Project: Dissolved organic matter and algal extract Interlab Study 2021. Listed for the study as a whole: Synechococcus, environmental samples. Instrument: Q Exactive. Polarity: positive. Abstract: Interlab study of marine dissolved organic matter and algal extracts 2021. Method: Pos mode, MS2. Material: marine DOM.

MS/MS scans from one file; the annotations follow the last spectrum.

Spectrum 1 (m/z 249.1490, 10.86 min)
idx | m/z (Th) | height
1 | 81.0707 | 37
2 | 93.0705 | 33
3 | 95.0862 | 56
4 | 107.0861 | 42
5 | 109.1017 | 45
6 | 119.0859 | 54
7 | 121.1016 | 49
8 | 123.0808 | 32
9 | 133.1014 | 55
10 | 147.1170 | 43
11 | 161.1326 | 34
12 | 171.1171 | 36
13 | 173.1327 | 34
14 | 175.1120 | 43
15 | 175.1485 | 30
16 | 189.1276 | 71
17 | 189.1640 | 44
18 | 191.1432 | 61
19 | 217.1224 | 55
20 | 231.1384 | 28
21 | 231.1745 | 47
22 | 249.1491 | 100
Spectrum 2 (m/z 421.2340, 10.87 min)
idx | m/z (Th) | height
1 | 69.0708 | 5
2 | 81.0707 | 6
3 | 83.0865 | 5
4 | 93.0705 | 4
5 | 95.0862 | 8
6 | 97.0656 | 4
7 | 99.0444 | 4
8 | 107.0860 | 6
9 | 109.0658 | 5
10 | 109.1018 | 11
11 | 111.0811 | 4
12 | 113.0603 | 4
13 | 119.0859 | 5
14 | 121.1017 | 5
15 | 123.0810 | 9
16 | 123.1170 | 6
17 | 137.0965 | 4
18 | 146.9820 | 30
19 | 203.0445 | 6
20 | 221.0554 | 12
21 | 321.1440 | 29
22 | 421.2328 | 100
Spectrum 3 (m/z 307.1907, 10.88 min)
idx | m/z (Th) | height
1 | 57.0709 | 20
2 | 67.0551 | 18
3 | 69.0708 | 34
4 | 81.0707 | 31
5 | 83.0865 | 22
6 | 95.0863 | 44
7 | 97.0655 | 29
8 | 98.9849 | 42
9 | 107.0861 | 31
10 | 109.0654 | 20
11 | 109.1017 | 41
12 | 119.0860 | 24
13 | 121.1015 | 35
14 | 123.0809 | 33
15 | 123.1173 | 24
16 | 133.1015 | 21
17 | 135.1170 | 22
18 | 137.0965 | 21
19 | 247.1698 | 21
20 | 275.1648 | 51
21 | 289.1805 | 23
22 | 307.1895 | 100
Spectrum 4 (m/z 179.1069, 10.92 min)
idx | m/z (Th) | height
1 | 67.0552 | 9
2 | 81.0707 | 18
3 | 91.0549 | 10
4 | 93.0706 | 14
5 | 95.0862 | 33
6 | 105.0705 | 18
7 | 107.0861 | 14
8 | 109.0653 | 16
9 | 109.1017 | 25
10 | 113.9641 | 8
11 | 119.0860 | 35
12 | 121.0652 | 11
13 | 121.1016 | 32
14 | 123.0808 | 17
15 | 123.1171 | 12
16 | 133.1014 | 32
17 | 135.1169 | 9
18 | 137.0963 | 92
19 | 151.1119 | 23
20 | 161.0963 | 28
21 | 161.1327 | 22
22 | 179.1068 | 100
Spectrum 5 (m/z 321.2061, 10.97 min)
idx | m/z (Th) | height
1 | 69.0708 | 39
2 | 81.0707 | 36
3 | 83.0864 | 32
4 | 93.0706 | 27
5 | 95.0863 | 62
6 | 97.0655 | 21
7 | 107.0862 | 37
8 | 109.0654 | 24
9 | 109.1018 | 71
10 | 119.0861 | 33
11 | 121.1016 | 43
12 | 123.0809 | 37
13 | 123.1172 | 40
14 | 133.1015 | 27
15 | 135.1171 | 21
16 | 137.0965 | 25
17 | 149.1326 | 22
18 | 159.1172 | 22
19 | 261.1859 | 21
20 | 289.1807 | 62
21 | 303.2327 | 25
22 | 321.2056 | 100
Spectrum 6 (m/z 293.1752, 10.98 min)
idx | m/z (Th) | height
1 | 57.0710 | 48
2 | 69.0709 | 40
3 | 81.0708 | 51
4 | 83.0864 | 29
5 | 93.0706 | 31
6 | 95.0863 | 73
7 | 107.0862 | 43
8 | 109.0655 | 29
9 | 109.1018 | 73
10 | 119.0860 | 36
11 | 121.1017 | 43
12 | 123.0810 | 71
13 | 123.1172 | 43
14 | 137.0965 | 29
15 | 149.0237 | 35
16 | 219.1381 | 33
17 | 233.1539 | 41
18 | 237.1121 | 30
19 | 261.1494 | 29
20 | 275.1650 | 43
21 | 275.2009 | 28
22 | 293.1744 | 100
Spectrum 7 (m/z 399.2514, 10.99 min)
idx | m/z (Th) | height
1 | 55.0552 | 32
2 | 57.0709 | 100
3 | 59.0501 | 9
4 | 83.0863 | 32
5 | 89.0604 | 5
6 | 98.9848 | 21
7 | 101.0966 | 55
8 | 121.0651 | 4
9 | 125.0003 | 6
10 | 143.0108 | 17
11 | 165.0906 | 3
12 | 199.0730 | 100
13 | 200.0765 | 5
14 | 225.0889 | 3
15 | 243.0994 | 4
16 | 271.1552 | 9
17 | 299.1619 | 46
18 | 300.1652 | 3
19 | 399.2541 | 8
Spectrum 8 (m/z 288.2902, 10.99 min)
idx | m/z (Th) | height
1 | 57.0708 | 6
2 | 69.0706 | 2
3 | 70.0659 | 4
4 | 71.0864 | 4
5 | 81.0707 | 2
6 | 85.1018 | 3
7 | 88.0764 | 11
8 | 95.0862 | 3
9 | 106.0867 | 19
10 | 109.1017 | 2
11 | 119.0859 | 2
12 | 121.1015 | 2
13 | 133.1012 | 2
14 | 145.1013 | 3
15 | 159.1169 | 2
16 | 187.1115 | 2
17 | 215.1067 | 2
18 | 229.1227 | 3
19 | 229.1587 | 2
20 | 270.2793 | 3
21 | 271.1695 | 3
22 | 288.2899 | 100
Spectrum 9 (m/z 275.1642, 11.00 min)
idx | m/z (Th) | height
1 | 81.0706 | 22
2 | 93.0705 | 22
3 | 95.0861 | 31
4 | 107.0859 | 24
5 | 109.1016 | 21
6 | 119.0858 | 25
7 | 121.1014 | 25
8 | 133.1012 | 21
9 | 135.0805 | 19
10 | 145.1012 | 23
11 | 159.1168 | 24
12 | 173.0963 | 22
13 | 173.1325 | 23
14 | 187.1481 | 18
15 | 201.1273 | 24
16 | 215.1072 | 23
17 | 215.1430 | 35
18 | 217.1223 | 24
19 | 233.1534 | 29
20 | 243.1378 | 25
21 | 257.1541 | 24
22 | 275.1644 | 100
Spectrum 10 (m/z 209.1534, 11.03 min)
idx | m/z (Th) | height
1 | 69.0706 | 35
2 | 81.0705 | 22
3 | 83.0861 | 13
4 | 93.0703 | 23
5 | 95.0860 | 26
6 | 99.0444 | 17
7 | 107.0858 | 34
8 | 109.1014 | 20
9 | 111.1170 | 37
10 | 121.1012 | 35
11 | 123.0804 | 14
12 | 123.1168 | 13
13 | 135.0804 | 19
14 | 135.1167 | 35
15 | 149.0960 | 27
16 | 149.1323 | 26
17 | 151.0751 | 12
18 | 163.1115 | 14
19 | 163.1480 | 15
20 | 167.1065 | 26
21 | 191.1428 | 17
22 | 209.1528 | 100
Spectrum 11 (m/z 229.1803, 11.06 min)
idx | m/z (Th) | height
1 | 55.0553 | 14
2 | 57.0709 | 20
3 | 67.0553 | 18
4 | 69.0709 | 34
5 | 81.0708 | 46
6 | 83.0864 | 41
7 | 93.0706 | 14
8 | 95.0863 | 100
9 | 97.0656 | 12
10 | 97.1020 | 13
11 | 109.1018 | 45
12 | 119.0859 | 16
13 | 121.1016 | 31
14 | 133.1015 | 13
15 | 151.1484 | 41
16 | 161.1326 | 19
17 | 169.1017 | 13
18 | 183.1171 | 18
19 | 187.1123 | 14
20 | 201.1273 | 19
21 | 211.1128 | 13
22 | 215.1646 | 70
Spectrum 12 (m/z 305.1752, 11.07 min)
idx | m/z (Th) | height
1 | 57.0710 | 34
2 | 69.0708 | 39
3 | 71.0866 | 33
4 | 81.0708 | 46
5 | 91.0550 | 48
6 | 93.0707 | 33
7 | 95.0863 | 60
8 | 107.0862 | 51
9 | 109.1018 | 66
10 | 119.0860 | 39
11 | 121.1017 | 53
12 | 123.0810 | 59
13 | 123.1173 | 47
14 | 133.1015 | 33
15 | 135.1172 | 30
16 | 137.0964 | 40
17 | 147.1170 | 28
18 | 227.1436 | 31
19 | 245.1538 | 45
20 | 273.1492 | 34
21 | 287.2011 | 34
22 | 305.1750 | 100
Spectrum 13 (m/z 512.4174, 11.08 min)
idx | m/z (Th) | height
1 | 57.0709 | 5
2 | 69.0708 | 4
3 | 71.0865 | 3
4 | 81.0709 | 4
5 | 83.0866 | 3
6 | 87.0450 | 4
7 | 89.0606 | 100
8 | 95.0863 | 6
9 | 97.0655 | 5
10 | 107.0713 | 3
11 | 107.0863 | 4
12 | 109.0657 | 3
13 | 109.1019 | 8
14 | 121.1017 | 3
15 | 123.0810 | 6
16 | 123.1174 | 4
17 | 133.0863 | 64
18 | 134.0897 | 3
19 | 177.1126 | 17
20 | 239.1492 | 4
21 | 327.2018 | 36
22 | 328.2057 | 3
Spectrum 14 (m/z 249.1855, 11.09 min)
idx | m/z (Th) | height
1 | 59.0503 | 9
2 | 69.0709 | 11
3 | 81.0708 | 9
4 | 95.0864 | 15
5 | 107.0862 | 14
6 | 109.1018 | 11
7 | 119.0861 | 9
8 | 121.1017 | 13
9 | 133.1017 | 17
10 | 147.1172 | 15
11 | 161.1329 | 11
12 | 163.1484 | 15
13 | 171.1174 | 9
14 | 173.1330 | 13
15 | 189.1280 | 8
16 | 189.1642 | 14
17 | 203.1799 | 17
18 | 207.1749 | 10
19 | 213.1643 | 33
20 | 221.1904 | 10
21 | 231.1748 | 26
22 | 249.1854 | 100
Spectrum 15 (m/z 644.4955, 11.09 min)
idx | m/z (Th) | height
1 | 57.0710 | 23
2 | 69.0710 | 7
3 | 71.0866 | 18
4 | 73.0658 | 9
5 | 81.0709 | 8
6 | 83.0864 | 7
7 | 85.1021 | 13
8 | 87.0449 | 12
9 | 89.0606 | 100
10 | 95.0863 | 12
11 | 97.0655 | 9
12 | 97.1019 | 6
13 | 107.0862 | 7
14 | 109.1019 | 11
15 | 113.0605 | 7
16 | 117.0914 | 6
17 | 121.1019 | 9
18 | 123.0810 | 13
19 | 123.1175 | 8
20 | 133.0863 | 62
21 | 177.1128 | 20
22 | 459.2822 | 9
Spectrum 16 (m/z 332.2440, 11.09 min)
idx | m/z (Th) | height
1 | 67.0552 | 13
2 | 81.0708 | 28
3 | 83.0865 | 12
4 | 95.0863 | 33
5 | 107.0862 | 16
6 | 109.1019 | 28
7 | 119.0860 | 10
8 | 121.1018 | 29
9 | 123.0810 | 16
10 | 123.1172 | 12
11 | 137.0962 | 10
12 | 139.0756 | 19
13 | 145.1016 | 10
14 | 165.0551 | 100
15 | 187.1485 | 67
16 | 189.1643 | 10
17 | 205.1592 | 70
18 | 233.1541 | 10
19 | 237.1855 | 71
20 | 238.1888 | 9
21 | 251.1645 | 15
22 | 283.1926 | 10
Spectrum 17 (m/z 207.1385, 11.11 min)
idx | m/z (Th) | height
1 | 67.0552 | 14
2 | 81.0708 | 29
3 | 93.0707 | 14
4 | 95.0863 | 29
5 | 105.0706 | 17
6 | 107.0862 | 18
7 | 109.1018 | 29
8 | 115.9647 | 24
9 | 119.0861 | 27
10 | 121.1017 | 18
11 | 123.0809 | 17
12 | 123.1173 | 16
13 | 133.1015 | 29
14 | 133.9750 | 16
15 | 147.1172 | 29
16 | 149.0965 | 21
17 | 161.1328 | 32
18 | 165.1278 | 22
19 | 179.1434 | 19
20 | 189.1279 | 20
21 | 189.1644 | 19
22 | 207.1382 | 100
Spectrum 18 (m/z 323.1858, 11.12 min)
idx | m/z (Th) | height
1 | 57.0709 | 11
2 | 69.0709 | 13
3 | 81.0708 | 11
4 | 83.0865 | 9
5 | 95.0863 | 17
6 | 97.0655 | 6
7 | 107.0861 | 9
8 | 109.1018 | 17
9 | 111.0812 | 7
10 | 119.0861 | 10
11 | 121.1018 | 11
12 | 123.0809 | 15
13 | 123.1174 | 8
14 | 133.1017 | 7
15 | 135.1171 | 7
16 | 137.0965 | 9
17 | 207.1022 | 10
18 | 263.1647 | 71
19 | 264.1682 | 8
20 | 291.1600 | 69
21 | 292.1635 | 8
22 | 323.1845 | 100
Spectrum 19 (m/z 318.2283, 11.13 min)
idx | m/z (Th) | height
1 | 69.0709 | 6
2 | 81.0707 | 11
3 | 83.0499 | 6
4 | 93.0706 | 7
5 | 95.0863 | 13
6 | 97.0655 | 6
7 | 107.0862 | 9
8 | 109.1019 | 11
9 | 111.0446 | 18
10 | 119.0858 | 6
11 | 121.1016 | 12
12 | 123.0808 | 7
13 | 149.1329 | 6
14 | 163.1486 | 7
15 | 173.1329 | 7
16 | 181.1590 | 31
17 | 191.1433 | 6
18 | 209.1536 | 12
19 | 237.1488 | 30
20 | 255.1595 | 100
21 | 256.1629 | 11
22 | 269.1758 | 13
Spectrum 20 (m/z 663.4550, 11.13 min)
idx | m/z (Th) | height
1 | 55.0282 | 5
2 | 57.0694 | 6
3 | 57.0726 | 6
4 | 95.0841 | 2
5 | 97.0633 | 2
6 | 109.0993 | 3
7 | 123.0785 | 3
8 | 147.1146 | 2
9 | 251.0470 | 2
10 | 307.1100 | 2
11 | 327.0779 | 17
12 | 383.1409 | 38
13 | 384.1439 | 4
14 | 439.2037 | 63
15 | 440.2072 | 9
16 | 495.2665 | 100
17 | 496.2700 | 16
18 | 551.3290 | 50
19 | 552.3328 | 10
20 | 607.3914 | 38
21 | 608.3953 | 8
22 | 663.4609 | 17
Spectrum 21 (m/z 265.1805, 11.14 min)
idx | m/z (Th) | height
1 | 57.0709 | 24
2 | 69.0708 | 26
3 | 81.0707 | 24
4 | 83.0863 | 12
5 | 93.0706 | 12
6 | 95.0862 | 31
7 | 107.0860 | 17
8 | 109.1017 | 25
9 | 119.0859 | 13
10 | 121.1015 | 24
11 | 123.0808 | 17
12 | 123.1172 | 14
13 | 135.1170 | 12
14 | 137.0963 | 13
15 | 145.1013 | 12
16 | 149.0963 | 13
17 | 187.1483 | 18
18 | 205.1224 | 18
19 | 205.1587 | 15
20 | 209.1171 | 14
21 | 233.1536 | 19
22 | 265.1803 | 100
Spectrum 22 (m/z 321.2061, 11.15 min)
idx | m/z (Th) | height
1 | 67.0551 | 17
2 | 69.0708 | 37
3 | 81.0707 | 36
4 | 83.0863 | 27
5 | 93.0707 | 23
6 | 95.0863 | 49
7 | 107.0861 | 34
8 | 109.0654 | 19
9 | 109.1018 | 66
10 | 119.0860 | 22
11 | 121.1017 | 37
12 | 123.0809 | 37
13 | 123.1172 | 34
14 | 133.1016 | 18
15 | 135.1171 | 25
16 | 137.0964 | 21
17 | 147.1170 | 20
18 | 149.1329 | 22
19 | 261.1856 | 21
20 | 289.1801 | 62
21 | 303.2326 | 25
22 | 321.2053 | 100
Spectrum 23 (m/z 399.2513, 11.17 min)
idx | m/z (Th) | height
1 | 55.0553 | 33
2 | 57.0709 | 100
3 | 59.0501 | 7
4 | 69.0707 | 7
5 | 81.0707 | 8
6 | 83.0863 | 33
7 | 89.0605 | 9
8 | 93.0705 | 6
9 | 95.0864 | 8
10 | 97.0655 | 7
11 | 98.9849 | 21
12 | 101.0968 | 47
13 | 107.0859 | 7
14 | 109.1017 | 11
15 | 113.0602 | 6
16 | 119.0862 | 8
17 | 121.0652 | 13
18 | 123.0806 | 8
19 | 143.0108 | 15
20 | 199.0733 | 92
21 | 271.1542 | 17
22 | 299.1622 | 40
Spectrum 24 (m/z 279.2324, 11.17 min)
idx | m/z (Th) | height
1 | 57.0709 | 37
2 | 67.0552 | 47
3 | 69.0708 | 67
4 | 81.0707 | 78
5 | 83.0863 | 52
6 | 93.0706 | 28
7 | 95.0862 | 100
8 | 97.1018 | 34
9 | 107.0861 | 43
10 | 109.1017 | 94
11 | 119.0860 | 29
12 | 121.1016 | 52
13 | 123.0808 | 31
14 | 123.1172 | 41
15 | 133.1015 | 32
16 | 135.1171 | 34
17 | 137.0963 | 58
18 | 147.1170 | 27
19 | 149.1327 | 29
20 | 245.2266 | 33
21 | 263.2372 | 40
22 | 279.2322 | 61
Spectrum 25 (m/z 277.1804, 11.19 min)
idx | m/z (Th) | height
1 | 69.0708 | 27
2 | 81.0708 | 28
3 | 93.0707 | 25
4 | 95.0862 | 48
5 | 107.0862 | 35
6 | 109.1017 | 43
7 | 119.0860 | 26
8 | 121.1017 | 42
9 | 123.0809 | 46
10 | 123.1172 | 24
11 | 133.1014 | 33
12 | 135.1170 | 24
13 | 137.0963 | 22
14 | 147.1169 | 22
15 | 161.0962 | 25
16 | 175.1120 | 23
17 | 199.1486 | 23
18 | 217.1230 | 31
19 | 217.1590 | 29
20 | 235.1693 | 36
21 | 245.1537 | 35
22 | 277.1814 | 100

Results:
1 (249.1490): Level 3: related to the [M+H-H2O]+ ion of Walleminone, C=C1CC(O)C(O)C(C)C(=O)CC2C1CC2(C)C, with +O -H2 (+13.9793 Da). That gives C15H21O3+. The link is tentative.
Peak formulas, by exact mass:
249.1491 C15H21O3+ precursor
231.1384 C15H19O2+
191.1432 C13H19O+
189.1276 C13H17O+
175.1485 C13H19+
175.1120 C12H15O+
173.1327 C13H17+
171.1171 C13H15+
161.1326 C12H17+
147.1170 C11H15+
119.0859 C9H11+
109.1017 C8H13+
107.0861 C8H11+
95.0862 C7H11+
93.0705 C7H9+
81.0707 C6H9+
2 (421.2340): C18H39O7P, seen as [M+Na]+; assigned to Tri(butoxyethyl)phosphate, CCCCOCCOP(=O)(OCCOCCCC)OCCOCCCC. Class: Organic phosphoric acids and derivatives.
Peak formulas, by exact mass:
421.2328 C18H39NaO7P+ precursor
321.1440 C12H27NaO6P+
221.0554 C6H15NaO5P+
203.0445 C6H13NaO4P+
146.9820 C2H5NaO4P+
137.0965 C9H13O+
123.1170 C9H15+
119.0859 C9H11+
113.0603 C6H9O2+
111.0811 C7H11O+
109.1018 C8H13+
109.0658 C7H9O+
107.0860 C8H11+
99.0444 C5H7O2+
97.0656 C6H9O+
95.0862 C7H11+
93.0705 C7H9+
83.0865 C6H11+
81.0707 C6H9+
69.0708 C5H9+
Chance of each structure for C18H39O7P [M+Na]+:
Tri(butoxyethyl)phosphate, CCCCOCCOP(=O)(OCCOCCCC)OCCOCCCC: 1.00
not listed: 0.00
3 (307.1907): Composition C18H27O4+; not identified further.
Peak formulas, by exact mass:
307.1895 C18H27O4+ precursor
289.1805 C18H25O3+
275.1648 C17H23O3+
247.1698 C16H23O2+
137.0965 C9H13O+
135.1170 C10H15+
123.1173 C9H15+
119.0860 C9H11+
109.1017 C8H13+
109.0654 C7H9O+
107.0861 C8H11+
97.0655 C6H9O+
95.0863 C7H11+
83.0865 C6H11+
81.0707 C6H9+
69.0708 C5H9+
67.0551 C5H7+
57.0709 C4H9+
4 (179.1069): Composition C11H15O2+; not identified further. Class: Organooxygen compounds.
Peak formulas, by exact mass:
179.1068 C11H15O2+ precursor
161.0963 C11H13O+
151.1119 C10H15O+
137.0963 C9H13O+
135.1169 C10H15+
123.1171 C9H15+
121.0652 C8H9O+
119.0860 C9H11+
109.1017 C8H13+
109.0653 C7H9O+
107.0861 C8H11+
105.0705 C8H9+
95.0862 C7H11+
93.0706 C7H9+
91.0549 C7H7+
81.0707 C6H9+
67.0552 C5H7+
5 (321.2061): Composition C19H29O4+; not identified further.
Peak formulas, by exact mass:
321.2056 C19H29O4+ precursor
289.1807 C18H25O3+
261.1859 C17H25O2+
159.1172 C12H15+
149.1326 C11H17+
137.0965 C9H13O+
135.1171 C10H15+
123.1172 C9H15+
119.0861 C9H11+
109.1018 C8H13+
109.0654 C7H9O+
107.0862 C8H11+
97.0655 C6H9O+
95.0863 C7H11+
93.0706 C7H9+
83.0864 C6H11+
81.0707 C6H9+
69.0708 C5H9+
6 (293.1752): Composition C17H25O4+; not identified further.
Peak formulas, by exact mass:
293.1744 C17H25O4+ precursor
275.1650 C17H23O3+
261.1494 C16H21O3+
237.1121 C13H17O4+
233.1539 C15H21O2+
219.1381 C14H19O2+
149.0237 C8H5O3+
137.0965 C9H13O+
123.1172 C9H15+
119.0860 C9H11+
109.1018 C8H13+
109.0655 C7H9O+
107.0862 C8H11+
95.0863 C7H11+
93.0706 C7H9+
83.0864 C6H11+
81.0708 C6H9+
69.0709 C5H9+
57.0710 C4H9+
7 (399.2514): C18H39O7P, seen as [M+H]+; assigned to Tri(butoxyethyl)phosphate, CCCCOCCOP(=O)(OCCOCCCC)OCCOCCCC. Class: Organic phosphoric acids and derivatives.
Peak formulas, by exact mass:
399.2541 C18H40O7P+ precursor
299.1619 C12H28O6P+ (*OP(=O)(OCCOCCCC)OCCOCCCC)
199.0730 C6H16O5P+
143.0108 C2H8O5P+
125.0003 C2H6O4P+
121.0651 C8H9O+
101.0966 C6H13O+ (*CCOCCCC)
98.9848 H4O4P+
89.0604 C4H9O2+
83.0863 C6H11+
59.0501 C3H7O+
57.0709 C4H9+ (*CCCC)
55.0552 C4H7+
Chance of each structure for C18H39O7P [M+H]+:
Tri(butoxyethyl)phosphate, CCCCOCCOP(=O)(OCCOCCCC)OCCOCCCC: 0.97
not listed: 0.03
8 (288.2902): Composition C17H38NO2+; not identified further.
Peak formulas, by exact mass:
288.2899 C17H38NO2+ precursor
270.2793 C17H36NO+
109.1017 C8H13+
95.0862 C7H11+
85.1018 C6H13+
81.0707 C6H9+
71.0864 C5H11+
69.0706 C5H9+
57.0708 C4H9+
9 (275.1642): Composition C17H23O3+; not identified further. May be an in-source fragment of 6.
Peak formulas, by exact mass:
275.1644 C17H23O3+ precursor
257.1541 C17H21O2+
243.1378 C16H19O2+
233.1534 C15H21O2+
217.1223 C14H17O2+
215.1430 C15H19O+
215.1072 C14H15O2+
201.1273 C14H17O+
187.1481 C14H19+
173.1325 C13H17+
173.0963 C12H13O+
159.1168 C12H15+
145.1012 C11H13+
135.0805 C9H11O+
119.0858 C9H11+
109.1016 C8H13+
107.0859 C8H11+
95.0861 C7H11+
93.0705 C7H9+
81.0706 C6H9+
10 (209.1534): No confident match or formula.
11 (229.1803): Ion C13H25O3+, likely [M+H]+ of C13H24O3; structure open.
Peak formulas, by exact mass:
215.1646 C12H23O3+
161.1326 C12H17+
151.1484 C11H19+
119.0859 C9H11+
109.1018 C8H13+
97.1020 C7H13+
97.0656 C6H9O+
95.0863 C7H11+
93.0706 C7H9+
83.0864 C6H11+
81.0708 C6H9+
69.0709 C5H9+
67.0553 C5H7+
57.0709 C4H9+
55.0553 C4H7+
12 (305.1752): Composition C18H25O4+; not identified further.
Peak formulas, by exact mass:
305.1750 C18H25O4+ precursor
273.1492 C17H21O3+
245.1538 C16H21O2+
227.1436 C16H19O+
147.1170 C11H15+
137.0964 C9H13O+
135.1172 C10H15+
123.1173 C9H15+
119.0860 C9H11+
109.1018 C8H13+
107.0862 C8H11+
95.0863 C7H11+
93.0707 C7H9+
91.0550 C7H7+
81.0708 C6H9+
71.0866 C5H11+
69.0708 C5H9+
57.0710 C4H9+
13 (512.4174): Ion C26H58NO8+, likely [M+NH4]+ of C26H54O8; structure open. Class: Organooxygen compounds.
Peak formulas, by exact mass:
327.2018 C14H31O8+
177.1126 C8H17O4+
109.1019 C8H13+
107.0863 C8H11+
97.0655 C6H9O+
95.0863 C7H11+
89.0606 C4H9O2+
87.0450 C4H7O2+
81.0709 C6H9+
69.0708 C5H9+
57.0709 C4H9+
Chance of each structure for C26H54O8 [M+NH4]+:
Dodecylheptaglycol, CCCCCCCCCCCCOCCOCCOCCOCCOCCOCCOCCO: 0.30
CCCCCCCCCCC(C)OCCOCCOCCOCCOCCOCCOCCO (in silico): 0.05
not listed: 0.65
14 (249.1855): Composition C16H25O2+; not identified further.
Peak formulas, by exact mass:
249.1854 C16H25O2+ precursor
231.1748 C16H23O+
221.1904 C15H25O+
213.1643 C16H21+
207.1749 C14H23O+
203.1799 C15H23+
189.1642 C14H21+
189.1280 C13H17O+
173.1330 C13H17+
171.1174 C13H15+
163.1484 C12H19+
161.1329 C12H17+
147.1172 C11H15+
119.0861 C9H11+
109.1018 C8H13+
107.0862 C8H11+
95.0864 C7H11+
81.0708 C6H9+
69.0709 C5H9+
59.0503 C3H7O+
15 (644.4955): Ion C32H70NO11+, likely [M+NH4]+ of C32H66O11; structure open. Class: Organooxygen compounds.
Peak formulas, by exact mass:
459.2822 C20H43O11+
177.1128 C8H17O4+
123.1175 C9H15+
117.0914 C6H13O2+
113.0605 C6H9O2+
109.1019 C8H13+
107.0862 C8H11+
97.1019 C7H13+
97.0655 C6H9O+
95.0863 C7H11+
89.0606 C4H9O2+
87.0449 C4H7O2+
85.1021 C6H13+
83.0864 C6H11+
81.0709 C6H9+
73.0658 C4H9O+
71.0866 C5H11+
69.0710 C5H9+
57.0710 C4H9+
Chance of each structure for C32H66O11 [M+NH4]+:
CCCCCCCCCCCCOCCOCCOCCOCCOCCOCCOCCOCCOCCOCCO: 0.53
not listed: 0.47
16 (332.2440): Ion C17H34NO5+, likely [M+NH4]+ of C17H30O5; structure open.
Peak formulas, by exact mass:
283.1926 C16H27O4+
251.1645 C15H23O3+
237.1855 C15H25O2+
233.1541 C15H21O2+
205.1592 C14H21O+
189.1643 C14H21+
187.1485 C14H19+
165.0551 C9H9O3+
145.1016 C11H13+
139.0756 C8H11O2+
137.0962 C9H13O+
123.1172 C9H15+
119.0860 C9H11+
109.1019 C8H13+
107.0862 C8H11+
95.0863 C7H11+
83.0865 C6H11+
81.0708 C6H9+
67.0552 C5H7+
17 (207.1385): Composition C13H19O2+; not identified further.
Peak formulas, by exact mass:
207.1382 C13H19O2+ precursor
189.1279 C13H17O+
179.1434 C12H19O+
165.1278 C11H17O+
161.1328 C12H17+
149.0965 C10H13O+
147.1172 C11H15+
123.1173 C9H15+
119.0861 C9H11+
109.1018 C8H13+
107.0862 C8H11+
105.0706 C8H9+
95.0863 C7H11+
93.0707 C7H9+
81.0708 C6H9+
67.0552 C5H7+
18 (323.1858): Ion C18H27O5+, likely [M+H]+ of C18H26O5; structure open.
Peak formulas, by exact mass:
323.1845 C18H27O5+ precursor
291.1600 C17H23O4+
263.1647 C16H23O3+
207.1022 C12H15O3+
137.0965 C9H13O+
135.1171 C10H15+
123.1174 C9H15+
119.0861 C9H11+
111.0812 C7H11O+
109.1018 C8H13+
107.0861 C8H11+
97.0655 C6H9O+
95.0863 C7H11+
83.0865 C6H11+
81.0708 C6H9+
69.0709 C5H9+
57.0709 C4H9+
19 (318.2283): Ion C16H32NO5+, likely [M+NH4]+ of C16H28O5; structure open.
Peak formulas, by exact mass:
269.1758 C15H25O4+
255.1595 C14H23O4+
237.1488 C14H21O3+
209.1536 C13H21O2+
191.1433 C13H19O+
181.1590 C12H21O+
173.1329 C13H17+
163.1486 C12H19+
149.1329 C11H17+
119.0858 C9H11+
111.0446 C6H7O2+
109.1019 C8H13+
107.0862 C8H11+
97.0655 C6H9O+
95.0863 C7H11+
93.0706 C7H9+
83.0499 C5H7O+
81.0707 C6H9+
69.0709 C5H9+
20 (663.4550): [M+H]+ of Tris(2,4-di-tert-butylphenyl)phosphate (C42H63O4P); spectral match. CC(C)(C)c1ccc(OP(=O)(Oc2ccc(C(C)(C)C)cc2C(C)(C)C)Oc2ccc(C(C)(C)C)cc2C(C)(C)C)c(C(C)(C)C)c1. (Organic phosphoric acids and derivatives).
Peak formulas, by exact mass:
663.4609 C42H64O4P+ precursor
607.3914 C38H56O4P+
551.3290 C34H48O4P+
495.2665 C30H40O4P+
439.2037 C26H32O4P+
383.1409 C22H24O4P+
327.0779 C18H16O4P+
21 (265.1805): Composition C16H25O3+; not identified further.
Peak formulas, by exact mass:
265.1803 C16H25O3+ precursor
233.1536 C15H21O2+
209.1171 C12H17O3+
205.1587 C14H21O+
205.1224 C13H17O2+
187.1483 C14H19+
149.0963 C10H13O+
145.1013 C11H13+
137.0963 C9H13O+
135.1170 C10H15+
123.1172 C9H15+
119.0859 C9H11+
109.1017 C8H13+
107.0860 C8H11+
95.0862 C7H11+
93.0706 C7H9+
83.0863 C6H11+
81.0707 C6H9+
69.0708 C5H9+
57.0709 C4H9+
22 (321.2061): Composition C19H29O4+; not identified further.
Peak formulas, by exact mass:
321.2053 C19H29O4+ precursor
289.1801 C18H25O3+
261.1856 C17H25O2+
149.1329 C11H17+
147.1170 C11H15+
137.0964 C9H13O+
135.1171 C10H15+
123.1172 C9H15+
119.0860 C9H11+
109.1018 C8H13+
109.0654 C7H9O+
107.0861 C8H11+
95.0863 C7H11+
93.0707 C7H9+
83.0863 C6H11+
81.0707 C6H9+
69.0708 C5H9+
67.0551 C5H7+
23 (399.2513): C18H39O7P, seen as [M+H]+; assigned to Tri(butoxyethyl)phosphate, CCCCOCCOP(=O)(OCCOCCCC)OCCOCCCC. Class: Organic phosphoric acids and derivatives.
Peak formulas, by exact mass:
299.1622 C12H28O6P+ (*OP(=O)(OCCOCCCC)OCCOCCCC)
199.0733 C6H16O5P+
143.0108 C2H8O5P+
121.0652 C8H9O+
119.0862 C9H11+
113.0602 C6H9O2+
109.1017 C8H13+
107.0859 C8H11+
101.0968 C6H13O+ (*CCOCCCC)
98.9849 H4O4P+
97.0655 C6H9O+
95.0864 C7H11+
93.0705 C7H9+
89.0605 C4H9O2+
83.0863 C6H11+
81.0707 C6H9+
69.0707 C5H9+
59.0501 C3H7O+
57.0709 C4H9+ (*CCCC)
55.0553 C4H7+
Chance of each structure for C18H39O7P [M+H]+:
Tri(butoxyethyl)phosphate, CCCCOCCOP(=O)(OCCOCCCC)OCCOCCCC: 0.93
not listed: 0.07
24 (279.2324): Composition C18H31O2+; not identified further. Class: Fatty Acyls. Possibly formed in the source.
Peak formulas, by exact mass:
279.2322 C18H31O2+ precursor
149.1327 C11H17+
147.1170 C11H15+
137.0963 C9H13O+
135.1171 C10H15+
123.1172 C9H15+
119.0860 C9H11+
109.1017 C8H13+
107.0861 C8H11+
97.1018 C7H13+
95.0862 C7H11+
93.0706 C7H9+
83.0863 C6H11+
81.0707 C6H9+
69.0708 C5H9+
67.0552 C5H7+
57.0709 C4H9+
25 (277.1804): Composition C17H25O3+; not identified further.
Peak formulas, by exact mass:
277.1814 C17H25O3+ precursor
245.1537 C16H21O2+
235.1693 C15H23O2+
217.1590 C15H21O+
217.1230 C14H17O2+
199.1486 C15H19+
175.1120 C12H15O+
161.0962 C11H13O+
147.1169 C11H15+
137.0963 C9H13O+
135.1170 C10H15+
123.1172 C9H15+
119.0860 C9H11+
109.1017 C8H13+
107.0862 C8H11+
95.0862 C7H11+
93.0707 C7H9+
81.0708 C6H9+
69.0708 C5H9+
